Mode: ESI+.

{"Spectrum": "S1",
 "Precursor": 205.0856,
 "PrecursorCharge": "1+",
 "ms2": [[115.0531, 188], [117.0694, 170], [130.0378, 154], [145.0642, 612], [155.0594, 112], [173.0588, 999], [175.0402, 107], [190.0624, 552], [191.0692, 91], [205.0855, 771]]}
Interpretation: Composition C12H13O3+; not identified further. Confidence 1.00. tR 2.9 min.
Peak formulas, by exact mass: 115.0531 = C9H7+ (C3H6O3 lost) | 117.0694 = C9H9+ (C3H4O3 lost) | 145.0642 = C10H9O+ (C2H4O2 lost) | 173.0588 = C11H9O2+ (CH4O lost) | 190.0624 = C11H10O3+• | 191.0692 = C11H11O3+ (CH2 lost) | 205.0855 = C12H13O3+ precursor

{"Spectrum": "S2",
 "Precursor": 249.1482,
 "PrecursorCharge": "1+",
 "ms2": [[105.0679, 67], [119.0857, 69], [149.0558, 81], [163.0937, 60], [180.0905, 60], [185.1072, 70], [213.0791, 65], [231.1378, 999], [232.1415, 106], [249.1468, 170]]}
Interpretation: Composition C15H21O3+; not identified further. Confidence 1.00. tR 4.6 min.
Peak formulas, by exact mass: 119.0857 = C9H11+ | 231.1378 = C15H19O2+ (H2O lost) | 249.1468 = C15H21O3+ precursor

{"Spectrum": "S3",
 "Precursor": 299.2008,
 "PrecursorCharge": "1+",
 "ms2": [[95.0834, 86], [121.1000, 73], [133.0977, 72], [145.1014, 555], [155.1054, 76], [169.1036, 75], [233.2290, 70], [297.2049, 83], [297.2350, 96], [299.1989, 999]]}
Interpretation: Composition C20H27O2+; not identified further. Confidence 0.92. tR 4.7 min.
Peak formulas, by exact mass: 121.1000 = C9H13+ | 145.1014 = C11H13+ | 155.1054 = C9H15O2+ | 299.1989 = C20H27O2+ precursor

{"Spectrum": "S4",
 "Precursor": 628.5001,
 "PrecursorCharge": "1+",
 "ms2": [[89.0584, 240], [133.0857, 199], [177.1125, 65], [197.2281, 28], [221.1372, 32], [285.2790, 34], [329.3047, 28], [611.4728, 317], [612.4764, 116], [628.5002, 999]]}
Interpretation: C32H70NO10+; most likely C32H66O10 as [M+NH4]+. No structure assigned. Likely class: Organooxygen compounds. Confidence 0.97. tR 7.1 min.
Peak formulas, by exact mass: 133.0857 = C6H13O3+ | 177.1125 = C8H17O4+ | 221.1372 = C10H21O5+ | 285.2790 = C18H37O2+ | 329.3047 = C20H41O3+ | 611.4728 = C32H67O10+ (NH3 lost) | 628.5002 = C32H70NO10+ precursor
Possible structures for C32H66O10 [M+NH4]+ (probability): CCCCCCCCCCCCCCOCCOCCOCCOCCOCCOCCOCCOCCOCCO 47% | none of these 53%
